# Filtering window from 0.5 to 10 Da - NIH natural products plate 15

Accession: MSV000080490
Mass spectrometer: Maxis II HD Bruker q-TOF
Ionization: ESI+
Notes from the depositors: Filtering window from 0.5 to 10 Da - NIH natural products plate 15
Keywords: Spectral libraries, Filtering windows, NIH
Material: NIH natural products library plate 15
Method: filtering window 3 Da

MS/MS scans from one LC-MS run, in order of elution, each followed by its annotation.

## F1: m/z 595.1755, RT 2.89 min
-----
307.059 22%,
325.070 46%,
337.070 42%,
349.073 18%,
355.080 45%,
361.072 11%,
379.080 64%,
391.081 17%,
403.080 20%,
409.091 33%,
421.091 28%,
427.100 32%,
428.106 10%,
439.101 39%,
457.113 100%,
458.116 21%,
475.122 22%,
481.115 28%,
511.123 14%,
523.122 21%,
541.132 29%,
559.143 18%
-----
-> The ion is C27H31O15+.
Peak formulas, by exact mass: 559.143: C27H27O13+ (2 H2O lost) | 541.132: C27H25O12+ (3 H2O lost) | 523.122: C27H23O11+ (H8O4 lost) | 511.123: C26H23O11+ (CH8O4 lost) | 481.115: C25H21O10+ | 475.122: C23H23O11+ | 457.113: C23H21O10+ | 427.100: C22H19O9+ | 355.080: C19H15O7+ | 337.070: C19H13O6+ | 325.070: C18H13O6+ | 307.059: C18H11O5+

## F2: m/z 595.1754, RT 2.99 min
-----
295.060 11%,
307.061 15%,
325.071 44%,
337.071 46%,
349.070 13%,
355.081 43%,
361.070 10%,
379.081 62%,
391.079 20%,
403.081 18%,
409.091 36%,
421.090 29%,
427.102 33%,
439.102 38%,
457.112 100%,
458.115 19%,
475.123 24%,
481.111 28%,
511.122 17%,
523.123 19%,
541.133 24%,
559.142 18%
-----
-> The ion is C27H31O15+.
Peak formulas, by exact mass: 559.142: C27H27O13+ (2 H2O lost) | 541.133: C27H25O12+ (3 H2O lost) | 523.123: C27H23O11+ (H8O4 lost) | 511.122: C26H23O11+ (CH8O4 lost) | 481.111: C25H21O10+ | 475.123: C23H23O11+ | 457.112: C23H21O10+ | 427.102: C22H19O9+ | 355.081: C19H15O7+ | 337.071: C19H13O6+ | 325.071: C18H13O6+ | 307.061: C18H11O5+ | 295.060: C17H11O5+

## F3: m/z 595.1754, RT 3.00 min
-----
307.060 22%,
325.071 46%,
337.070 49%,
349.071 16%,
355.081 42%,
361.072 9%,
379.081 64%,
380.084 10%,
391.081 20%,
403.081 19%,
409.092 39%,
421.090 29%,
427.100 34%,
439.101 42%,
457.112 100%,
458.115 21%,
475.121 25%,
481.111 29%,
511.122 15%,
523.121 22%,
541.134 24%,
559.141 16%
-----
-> The ion is C27H31O15+.
Peak formulas, by exact mass: 559.141: C27H27O13+ (2 H2O lost) | 541.134: C27H25O12+ (3 H2O lost) | 523.121: C27H23O11+ (H8O4 lost) | 511.122: C26H23O11+ (CH8O4 lost) | 481.111: C25H21O10+ | 475.121: C23H23O11+ | 457.112: C23H21O10+ | 427.100: C22H19O9+ | 355.081: C19H15O7+ | 337.070: C19H13O6+ | 325.071: C18H13O6+ | 307.060: C18H11O5+

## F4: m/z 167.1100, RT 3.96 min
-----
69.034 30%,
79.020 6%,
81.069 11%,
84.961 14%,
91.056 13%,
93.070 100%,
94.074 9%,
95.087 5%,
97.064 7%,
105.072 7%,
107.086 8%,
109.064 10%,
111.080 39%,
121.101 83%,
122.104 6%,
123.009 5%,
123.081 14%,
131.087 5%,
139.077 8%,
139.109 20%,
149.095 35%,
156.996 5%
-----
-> The ion is C10H15O2+.
Peak formulas, by exact mass: 131.087: C10H11+ (2 H2O lost) | 123.081: C8H11O+ (C2H4O lost) | 121.101: C9H13+ (CH2O2 lost) | 111.080: C7H11O+ (C3H4O lost) | 107.086: C8H11+ (C2H4O2 lost) | 97.064: C6H9O+ (C4H6O lost) | 93.070: C7H9+ (C3H6O2 lost) | 91.056: C7H7+ (C3H8O2 lost) | 81.069: C6H9+ (C4H6O2 lost) | 69.034: C4H5O+ (C6H10O lost)

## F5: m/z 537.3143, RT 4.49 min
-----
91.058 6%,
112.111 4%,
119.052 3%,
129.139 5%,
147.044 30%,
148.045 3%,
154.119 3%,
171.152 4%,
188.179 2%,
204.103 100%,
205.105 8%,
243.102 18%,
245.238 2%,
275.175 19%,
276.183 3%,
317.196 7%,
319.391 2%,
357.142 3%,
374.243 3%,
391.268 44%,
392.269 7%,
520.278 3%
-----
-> Ion C30H41N4O5+, likely [M+H]+ of C30H40N4O5; structure open.
Peak formulas, by exact mass: 317.196: C17H25N4O2+ | 275.175: C16H23N2O2+ | 243.102: C15H15O3+ | 204.103: C12H14NO2+ | 147.044: C9H7O2+ | 129.139: C7H17N2+

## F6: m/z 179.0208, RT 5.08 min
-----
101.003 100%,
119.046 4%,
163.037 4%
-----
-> Formula C4H4F2N4S ([M+H]+), rings plus double bonds: 4. No structure assigned.

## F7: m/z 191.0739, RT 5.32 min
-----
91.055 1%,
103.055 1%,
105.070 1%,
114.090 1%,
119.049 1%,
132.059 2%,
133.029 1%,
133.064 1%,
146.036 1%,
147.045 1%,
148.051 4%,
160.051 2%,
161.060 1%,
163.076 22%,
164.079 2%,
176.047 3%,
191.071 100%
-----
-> The ion is C11H11O3+.
Peak formulas, by exact mass: 191.071: C11H11O3+ precursor | 163.076: C10H11O2+ (CO lost) | 161.060: C10H9O2+ (CH2O lost)

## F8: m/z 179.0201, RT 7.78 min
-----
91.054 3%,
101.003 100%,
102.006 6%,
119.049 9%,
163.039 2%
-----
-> The ion is C4H12NaO2S2+.
Peak formulas, by exact mass: 101.003: C2H6NaOS+ (C2H6OS lost)

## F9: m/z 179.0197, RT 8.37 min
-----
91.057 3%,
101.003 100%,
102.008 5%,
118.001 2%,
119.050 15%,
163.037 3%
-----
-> The ion is C4H12NaO2S2+.
Peak formulas, by exact mass: 101.003: C2H6NaOS+ (C2H6OS lost)

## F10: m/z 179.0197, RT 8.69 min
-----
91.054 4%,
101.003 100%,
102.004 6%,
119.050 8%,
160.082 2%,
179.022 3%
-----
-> The ion is C4H12NaO2S2+.
Peak formulas, by exact mass: 101.003: C2H6NaOS+ (C2H6OS lost)

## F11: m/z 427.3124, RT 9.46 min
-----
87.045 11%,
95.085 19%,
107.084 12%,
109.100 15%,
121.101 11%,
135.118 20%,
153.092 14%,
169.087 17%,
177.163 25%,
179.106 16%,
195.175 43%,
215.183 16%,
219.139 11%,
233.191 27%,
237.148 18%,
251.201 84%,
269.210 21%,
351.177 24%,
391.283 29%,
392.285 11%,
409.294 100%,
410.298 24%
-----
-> The ion is C24H43O6+.
Peak formulas, by exact mass: 409.294: C24H41O5+ (H2O lost) | 391.283: C24H39O4+ (2 H2O lost) | 269.210: C16H29O3+ | 251.201: C16H27O2+ | 237.148: C14H21O3+ | 233.191: C16H25O+ | 219.139: C14H19O2+ | 195.175: C13H23O+ | 179.106: C11H15O2+ | 177.163: C13H21+ | 169.087: C9H13O3+ | 153.092: C9H13O2+ | 135.118: C10H15+ | 121.101: C9H13+ | 109.100: C8H13+ | 95.085: C7H11+ | 87.045: C4H7O2+

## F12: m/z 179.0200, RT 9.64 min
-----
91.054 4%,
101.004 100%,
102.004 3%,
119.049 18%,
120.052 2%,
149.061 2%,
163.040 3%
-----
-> The ion is C4H12NaO2S2+.
Peak formulas, by exact mass: 101.004: C2H6NaOS+ (C2H6OS lost)

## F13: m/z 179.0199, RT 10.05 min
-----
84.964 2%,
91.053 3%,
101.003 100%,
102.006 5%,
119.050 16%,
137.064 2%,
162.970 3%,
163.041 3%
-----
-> The ion is C4H12NaO2S2+.
Peak formulas, by exact mass: 101.003: C2H6NaOS+ (C2H6OS lost)

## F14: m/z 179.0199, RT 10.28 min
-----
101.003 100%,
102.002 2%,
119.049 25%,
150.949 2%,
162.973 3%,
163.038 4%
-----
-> The ion is C4H12NaO2S2+.
Peak formulas, by exact mass: 101.003: C2H6NaOS+ (C2H6OS lost)

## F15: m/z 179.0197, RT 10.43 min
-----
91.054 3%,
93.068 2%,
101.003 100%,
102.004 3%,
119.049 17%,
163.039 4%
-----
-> The ion is C4H12NaO2S2+.
Peak formulas, by exact mass: 101.003: C2H6NaOS+ (C2H6OS lost)

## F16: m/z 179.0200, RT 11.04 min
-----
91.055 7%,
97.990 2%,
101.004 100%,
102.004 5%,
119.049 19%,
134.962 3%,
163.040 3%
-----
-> The ion is C4H12NaO2S2+.
Peak formulas, by exact mass: 101.004: C2H6NaOS+ (C2H6OS lost)

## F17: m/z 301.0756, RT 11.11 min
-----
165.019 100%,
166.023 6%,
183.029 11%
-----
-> The ion is C16H13O6+.
Peak formulas, by exact mass: 183.029: C8H7O5+ | 165.019: C8H5O4+

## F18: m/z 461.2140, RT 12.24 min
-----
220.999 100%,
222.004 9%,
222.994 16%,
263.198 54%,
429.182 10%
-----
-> Ion C24H35ClNaO5+, likely [M+Na]+ of C24H35ClO5; structure open.
Possible structures for C24H35ClO5 [M+Na]+ (probability): COC(C)(C)C(O)CCC(C)=CCCC(C)=CCc1c(O)c(Cl)c(C)c(C=O)c1O (0.23) | CC(=CCc1c(O)c(Cl)c(C)c(C=O)c1O)CCC=C(C)CCCC(O)C(C)(C)O (in silico) (0.12) | something else (0.65)
Peak formulas, by exact mass: 429.182: C23H31ClNaO4+ (CH4O lost) | 263.198: C15H28NaO2+

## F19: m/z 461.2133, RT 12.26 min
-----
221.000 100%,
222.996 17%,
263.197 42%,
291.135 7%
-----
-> Ion C24H35ClNaO5+, likely [M+Na]+ of C24H35ClO5; structure open.
Possible structures for C24H35ClO5 [M+Na]+ (probability): COC(C)(C)C(O)CCC(C)=CCCC(C)=CCc1c(O)c(Cl)c(C)c(C=O)c1O (0.23) | CC(=CCc1c(O)c(Cl)c(C)c(C=O)c1O)CCC=C(C)CCCC(O)C(C)(C)O (in silico) (0.12) | something else (0.65)
Peak formulas, by exact mass: 263.197: C15H28NaO2+ | 221.000: C11H6ClO3+

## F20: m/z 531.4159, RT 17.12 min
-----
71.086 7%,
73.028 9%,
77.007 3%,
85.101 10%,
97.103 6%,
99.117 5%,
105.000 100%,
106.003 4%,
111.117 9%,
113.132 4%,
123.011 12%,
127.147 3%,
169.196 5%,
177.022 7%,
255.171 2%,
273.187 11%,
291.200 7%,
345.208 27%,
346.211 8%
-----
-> [M+H]+ of C30H58O5S: CCCCCCCCCCCCOC(=O)CCSCCC(=O)OCCCCCCC(O)CCCCC, or an isomer much like it.
Possible structures for C30H58O5S [M+H]+ (probability): Didodecyl 3,3'-sulphinylbispropionate, CCCCCCCCCCCCOC(=O)CC[S+]([O-])CCC(=O)OCCCCCCCCCCCC (0.21) | CCCCCCCCCCCCOC(=O)CCSCCC(=O)OCCCCCCC(O)CCCCC (0.12) | something else (0.67)
Peak formulas, by exact mass: 345.208: C18H33O4S+ | 291.200: C15H31O3S+ | 177.022: C6H9O4S+ | 169.196: C12H25+ | 123.011: C3H7O3S+ | 111.117: C8H15+ | 105.000: C3H5O2S+ | 99.117: C7H15+ | 85.101: C6H13+ | 73.028: C3H5O2+ | 71.086: C5H11+

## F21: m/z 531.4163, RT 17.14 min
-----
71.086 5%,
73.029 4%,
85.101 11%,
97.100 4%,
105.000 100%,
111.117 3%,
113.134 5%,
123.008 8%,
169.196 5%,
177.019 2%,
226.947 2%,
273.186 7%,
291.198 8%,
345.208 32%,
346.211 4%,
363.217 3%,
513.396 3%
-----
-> Ion C30H59O5S+, likely [M+H]+ of C30H58O5S; structure open.
Possible structures for C30H58O5S [M+H]+ (probability): Didodecyl 3,3'-sulphinylbispropionate, CCCCCCCCCCCCOC(=O)CC[S+]([O-])CCC(=O)OCCCCCCCCCCCC (0.44) | CCCCCCCCCCCCOC(=O)CCSCCC(=O)OCCCCCCC(O)CCCCC (0.04) | CCCCCCCCCCCCOC(=O)CCSCC(O)C(=O)OCCCCCCCCCCCC (0.03) | CCCCCCCCCCCCOC(=O)CCSCCC(=O)OCCCCCCCCCCCCO (in silico) (0.03) | something else (0.46)
Peak formulas, by exact mass: 345.208: C18H33O4S+ | 273.186: C18H25O2+ | 169.196: C12H25+ | 105.000: C3H5O2S+ | 97.100: C7H13+ | 85.101: C6H13+ | 71.086: C5H11+
